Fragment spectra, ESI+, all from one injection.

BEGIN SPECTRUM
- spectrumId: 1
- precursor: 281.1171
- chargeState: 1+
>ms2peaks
133.0647 | 100 C9H9O+
281.1167 | 18 C18H17O3+ precursor
239.0698 | 18 C15H11O3+ (loss of C3H6)
263.1066 | 13 C18H15O2+ (loss of H2O)
149.0593 | 10 C9H9O2+
107.0493 | 7 C7H7O+
134.0680 | 5
245.0966 | 4 C18H13O+ (loss of 2 H2O)
105.0697 | 3
END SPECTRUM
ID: The ion is C18H17O3+. Class: Furanoid lignans. RT 4.2 min.
Structure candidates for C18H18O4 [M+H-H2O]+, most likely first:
Enterolactone, O=C1OCC(Cc2cccc(O)c2)C1Cc1cccc(O)c1, p=0.30
not listed, p=0.70

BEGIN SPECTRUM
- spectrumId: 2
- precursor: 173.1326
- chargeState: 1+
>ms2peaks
173.1325 | 100 C13H17+ precursor
131.0855 | 73 C10H11+ (loss of C3H6)
150.0142 | 41
122.0192 | 25
145.1012 | 17 C11H13+ (loss of C2H4)
91.0542 | 13 C7H7+ (loss of C6H10)
117.0698 | 12 C9H9+ (loss of C4H8)
105.0698 | 10 C8H9+ (loss of C5H8)
132.0036 | 8
67.0544 | 6 C5H7+
109.1011 | 5 C8H13+ (loss of C5H4)
93.0700 | 4 C7H9+ (loss of C6H8)
91.8670 | 3
101.0381 | 3 C8H5+ (loss of C5H12)
END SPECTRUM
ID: The ion is C13H17+. RT 3.9 min.
Structure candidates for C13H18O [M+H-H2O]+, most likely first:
1,4,4-trimethyl-2,3-dihydronaphthalen-1-ol, CC1(C)CCC(C)(O)c2ccccc21, p=0.06
2-(5,6,7,8-tetrahydronaphthalen-2-yl)propan-2-ol, CC(C)(O)c1ccc2c(c1)CCCC2, p=0.04
2-(5,6,7,8-tetrahydronaphthalen-1-yl)propan-2-ol, CC(C)(O)c1cccc2c1CCCC2, p=0.03
not listed, p=0.87

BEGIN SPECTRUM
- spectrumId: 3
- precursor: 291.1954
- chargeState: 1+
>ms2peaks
291.1949 | 100 C18H27O3+ precursor
273.1848 | 45 C18H25O2+ (loss of H2O)
119.0855 | 24 C9H11+
135.0804 | 21 C9H11O+
149.0963 | 20 C10H13O+
81.0702 | 19 C6H9+
147.0805 | 18 C10H11O+
95.0856 | 16 C7H11+
93.0699 | 16 C7H9+
131.0856 | 15 C10H11+
105.0698 | 15 C8H9+
57.0339 | 14
107.0859 | 13 C8H11+
121.1014 | 13 C9H13+
END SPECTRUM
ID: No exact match. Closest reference: FA 18:2;O3 ([M+H-2H2O]+ 293.2111), shifted by -2.0157 (-H2). Ion formula C18H27O3+. Treat the relationship as a lead only. RT 4.1 min.

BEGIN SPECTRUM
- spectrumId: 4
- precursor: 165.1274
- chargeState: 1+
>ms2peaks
165.1274 | 100 C11H17O+ precursor
147.1169 | 61 C11H15+ (loss of H2O)
121.1011 | 32 C9H13+ (loss of C2H4O)
119.0853 | 27 C9H11+ (loss of C2H6O)
81.0700 | 26 C6H9+ (loss of C5H8O)
105.0701 | 26 C8H9+ (loss of C3H8O)
93.0698 | 16 C7H9+ (loss of C4H8O)
91.0540 | 14 C7H7+ (loss of C4H10O)
107.0853 | 14 C8H11+ (loss of C3H6O)
141.9777 | 13
109.0647 | 12 C7H9O+ (loss of C4H8)
79.0543 | 11 C6H7+ (loss of C5H10O)
67.0545 | 10 C5H7+ (loss of C6H10O)
95.0856 | 8 C7H11+ (loss of C4H6O)
END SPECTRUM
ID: The ion is C11H17O+. RT 4.0 min.

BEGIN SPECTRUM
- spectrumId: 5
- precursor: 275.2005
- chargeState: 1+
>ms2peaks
275.2006 | 100 C18H27O2+ precursor
105.0699 | 30 C8H9+
147.1168 | 27 C11H15+
133.1012 | 22 C10H13+
119.0854 | 20 C9H11+
257.1901 | 13 C18H25O+ (loss of H2O)
91.0542 | 12 C7H7+
95.0857 | 11 C7H11+
159.1168 | 10 C12H15+
145.1016 | 10 C11H13+
81.0701 | 10 C6H9+
93.0701 | 10 C7H9+
165.1274 | 7 C11H17O+
107.0854 | 7 C8H11+
END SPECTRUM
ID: The ion is C18H27O2+. Class: Fatty Acyls. RT 4.1 min.

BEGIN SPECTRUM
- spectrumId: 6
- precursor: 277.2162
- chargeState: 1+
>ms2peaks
277.2163 | 100 C18H29O2+ precursor
121.1010 | 60 C9H13+
107.0855 | 54 C8H11+
135.1167 | 53 C10H15+
93.0699 | 51 C7H9+
81.0701 | 36 C6H9+
95.0854 | 32 C7H11+
79.0543 | 32 C6H7+
149.1326 | 30 C11H17+
67.0545 | 21 C5H7+
147.1169 | 18 C11H15+
109.1010 | 15 C8H13+
119.0856 | 12 C9H11+
133.1012 | 11 C10H13+
END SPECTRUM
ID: The ion is C18H29O2+. RT 4.1 min.

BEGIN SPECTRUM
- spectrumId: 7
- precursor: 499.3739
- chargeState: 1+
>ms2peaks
499.3741 | 100 C27H51N2O6+ precursor
293.2109 | 55 C18H29O3+
156.1020 | 24 C8H14NO2+
463.3531 | 15 C27H47N2O4+ (loss of 2 H2O)
172.0965 | 15 C8H14NO3+
243.1703 | 14 C12H23N2O3+
112.1121 | 10 C7H14N+
100.0755 | 10 C5H10NO+
154.0859 | 9 C8H12NO2+
110.0964 | 8 C7H12N+
481.3645 | 7 C27H49N2O5+ (loss of H2O)
129.1382 | 7 C7H17N2+
170.1174 | 6 C9H16NO2+
152.1073 | 5 C9H14NO+
END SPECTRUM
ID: The ion is C27H51N2O6+. Class: Fatty Acyls. RT 4.2 min.

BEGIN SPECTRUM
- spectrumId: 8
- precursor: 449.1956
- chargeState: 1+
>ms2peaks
133.0647 | 100 C9H9O+
171.0802 | 24 C12H11O+
145.0649 | 23 C10H9O+
107.0491 | 13 C7H7O+
319.1341 | 10
239.1070 | 8 C16H15O2+
275.1074 | 8 C19H15O2+
413.1733 | 6
121.0640 | 6 C8H9O+
403.0833 | 5
265.1211 | 5
105.0698 | 4 C8H9+
159.9991 | 3
72.0254 | 3
END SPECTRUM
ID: Likely formula C27H28O6 ([M+H]+, ion C27H29O6+). RT 4.1 min.

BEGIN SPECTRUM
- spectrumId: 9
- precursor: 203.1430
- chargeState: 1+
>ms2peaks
203.1431 | 100 C14H19O+ precursor
185.1322 | 24 C14H17+ (loss of H2O)
175.1487 | 18 C13H19+ (loss of CO)
119.0856 | 12 C9H11+ (loss of C5H8O)
81.0700 | 11 C6H9+
143.0854 | 8 C11H11+ (loss of C3H8O)
147.1164 | 7 C11H15+ (loss of C3H4O)
95.0853 | 6 C7H11+
107.0853 | 5 C8H11+ (loss of C6H8O)
117.0695 | 5 C9H9+ (loss of C5H10O)
91.0542 | 5 C7H7+
93.0698 | 5 C7H9+
161.1322 | 5 C12H17+ (loss of C2H2O)
145.1015 | 5 C11H13+ (loss of C3H6O)
END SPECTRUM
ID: The ion is C14H19O+. RT 3.9 min.

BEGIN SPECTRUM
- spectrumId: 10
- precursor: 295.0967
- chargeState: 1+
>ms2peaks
253.0859 | 100 C16H13O3+ (loss of C2H2O)
295.0962 | 27 C18H15O4+ precursor
254.0896 | 11
81.0700 | 7 C6H9+
95.0856 | 6
267.1009 | 6 C17H15O3+ (loss of CO)
277.2148 | 5
111.0803 | 5
93.0698 | 4 C7H9+
69.0702 | 4
123.0417 | 4
67.0547 | 4
107.0852 | 4
71.0858 | 3
END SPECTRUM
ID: The ion is C18H15O4+. RT 4.4 min.

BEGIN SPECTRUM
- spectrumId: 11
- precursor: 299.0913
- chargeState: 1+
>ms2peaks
239.0702 | 100 C15H11O3+ (loss of C2H4O2)
133.0648 | 65 C9H9O+
107.0491 | 58 C7H7O+
281.0809 | 28 C17H13O4+ (loss of H2O)
263.1066 | 15
253.0860 | 14 C16H13O3+ (loss of CH2O2)
240.0743 | 10
281.1144 | 6
145.0649 | 5 C10H9O+
149.0600 | 4
108.0523 | 4
235.1117 | 4
245.0967 | 4
152.0108 | 3
END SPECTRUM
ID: Likely formula C17H14O5 ([M+H]+, ion C17H15O5+). RT 4.2 min.
Structure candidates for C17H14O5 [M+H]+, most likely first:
O=C1C=C(c2ccc(O)cc2O)C(Cc2ccc(O)cc2)O1, p=0.13
not listed, p=0.87

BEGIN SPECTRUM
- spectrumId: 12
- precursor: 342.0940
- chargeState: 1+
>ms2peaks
197.0201 | 100 C8H9N2S2+
296.0883 | 72 C13H18N3OS2+ (loss of CH2O2)
342.0942 | 61 C14H20N3O3S2+ precursor
158.0633 | 18 C7H12NOS+
72.0811 | 10 C4H10N+
243.0259 | 9 C9H11N2O2S2+ (loss of C5H9NO)
214.1803 | 8
297.0920 | 7
198.0224 | 5
141.9778 | 4 C5H4NS2+
159.1245 | 3
END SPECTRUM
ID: Likely formula C14H19N3O3S2 ([M+H]+, ion C14H20N3O3S2+). Class: Carboxylic acids and derivatives. RT 4.3 min.
Structure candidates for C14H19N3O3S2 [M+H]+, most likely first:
CCc1nc(C2=NC(C(=O)NC(C(=O)O)C(C)C)CS2)cs1 (in silico), p=0.11
not listed, p=0.89

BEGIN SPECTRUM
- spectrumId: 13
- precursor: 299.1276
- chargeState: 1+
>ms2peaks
133.0647 | 100 C9H9O+
107.0491 | 71 C7H7O+
239.0702 | 62
281.0808 | 18
263.1066 | 17 C18H15O2+ (loss of 2 H2O)
253.0856 | 11
281.1171 | 9 C18H17O3+ (loss of H2O)
240.0725 | 9
235.1123 | 7 C17H15O+ (loss of CH2O2 + H2O)
245.0960 | 7 C18H13O+ (loss of 3 H2O)
105.0702 | 6 C8H9+
299.1266 | 6 C18H19O4+ precursor
145.0649 | 6 C10H9O+
248.0836 | 6
END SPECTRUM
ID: Level 3: C18H18O4 | [M+H]+ | Enterolactone or isomer | c1cc(O)cc(CC2COC(=O)C2Cc2cccc(O)c2)c1. RT 4.2 min.

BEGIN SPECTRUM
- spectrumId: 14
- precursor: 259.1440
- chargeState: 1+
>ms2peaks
259.1444 | 100 C15H19N2O2+ precursor
231.1493 | 84 C14H19N2O+ (loss of CO)
122.0599 | 11 C7H8NO+
214.1234 | 9 C14H16NO+ (loss of CH3NO)
232.1538 | 7
237.8745 | 6
107.0489 | 6 C7H7O+
189.1021 | 6 C11H13N2O+ (loss of C4H6O)
164.9649 | 4
72.0899 | 4
52.9953 | 4
END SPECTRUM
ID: The ion is C15H19N2O2+. RT 4.3 min.

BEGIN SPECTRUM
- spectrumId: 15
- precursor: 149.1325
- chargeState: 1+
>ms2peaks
149.1325 | 100 C11H17+ precursor
93.0699 | 66 C7H9+ (loss of C4H8)
107.0855 | 53 C8H11+ (loss of C3H6)
121.1012 | 30 C9H13+ (loss of C2H4)
81.0700 | 27 C6H9+ (loss of C5H8)
79.0545 | 12 C6H7+ (loss of C5H10)
69.0702 | 12 C5H9+ (loss of C6H8)
67.0546 | 8 C5H7+ (loss of C6H10)
91.0540 | 6 C7H7+ (loss of C4H10)
95.0856 | 5 C7H11+ (loss of C4H6)
55.0547 | 4 C4H7+ (loss of C7H10)
108.0888 | 3
94.0731 | 3
131.0491 | 2
END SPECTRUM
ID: The ion is C11H17+. RT 4.4 min.

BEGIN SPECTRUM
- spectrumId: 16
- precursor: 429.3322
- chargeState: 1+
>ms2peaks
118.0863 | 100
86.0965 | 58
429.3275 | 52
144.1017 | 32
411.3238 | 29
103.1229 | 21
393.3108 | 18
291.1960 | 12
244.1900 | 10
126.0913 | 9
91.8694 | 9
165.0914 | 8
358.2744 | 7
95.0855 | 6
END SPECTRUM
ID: Not annotated. RT 4.2 min.

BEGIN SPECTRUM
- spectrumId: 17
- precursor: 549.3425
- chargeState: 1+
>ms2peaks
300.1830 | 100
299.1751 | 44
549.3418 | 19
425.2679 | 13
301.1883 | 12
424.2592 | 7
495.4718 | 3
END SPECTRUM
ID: Unassigned. RT 4.3 min.

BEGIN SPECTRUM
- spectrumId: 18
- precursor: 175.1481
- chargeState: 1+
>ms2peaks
175.1481 | 100 C13H19+ precursor
133.1014 | 40 C10H13+ (loss of C3H6)
119.0854 | 40 C9H11+ (loss of C4H8)
147.1168 | 23 C11H15+ (loss of C2H4)
105.0698 | 22 C8H9+ (loss of C5H10)
91.0539 | 14 C7H7+ (loss of C6H12)
95.0855 | 11 C7H11+ (loss of C6H8)
93.0700 | 10 C7H9+ (loss of C6H10)
91.8655 | 9
81.0702 | 9 C6H9+ (loss of C7H10)
81.0453 | 7
69.0701 | 6 C5H9+
53.0384 | 5 C4H5+
END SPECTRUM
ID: The ion is C13H19+. RT 3.9 min.

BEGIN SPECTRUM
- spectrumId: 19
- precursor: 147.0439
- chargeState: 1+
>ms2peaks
119.0491 | 100 C8H7O+ (loss of CO)
124.0149 | 96
147.0439 | 84 C9H7O2+ precursor
91.0542 | 39 C7H7+ (loss of C2O2)
142.0254 | 9
122.0191 | 6
120.0523 | 5
97.0075 | 4
END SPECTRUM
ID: The ion is C9H7O2+. RT 3.8 min.

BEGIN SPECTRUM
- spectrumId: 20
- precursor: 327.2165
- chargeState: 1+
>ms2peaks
291.1952 | 100 C18H27O3+ (loss of 2 H2O)
123.0805 | 32 C8H11O+
109.0647 | 23 C7H9O+
81.0701 | 22 C6H9+
113.0598 | 21 C6H9O2+
273.1856 | 19 C18H25O2+ (loss of 3 H2O)
67.0546 | 19 C5H7+
95.0855 | 18 C7H11+
119.0854 | 16 C9H11+
149.0961 | 16 C10H13O+
57.0340 | 14
125.0962 | 14 C8H13O+
95.0492 | 13 C6H7O+
93.0701 | 12 C7H9+
END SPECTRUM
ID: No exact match. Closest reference: FA 18:2;O3 ([M+H-H2O]+ 311.2217), shifted by +15.9949 (+O). That gives C18H31O5+. The formula is firmer than the structure. RT 4.0 min.

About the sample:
Source given for the study: Rhinoceros
Acquired on: Q Exactive
Run details: method: C18 reverse phase, positive ESI, Q Exactive
Title: SD Zoo - Rhino fecal samples 2019
Keywords: Rhino, fecal
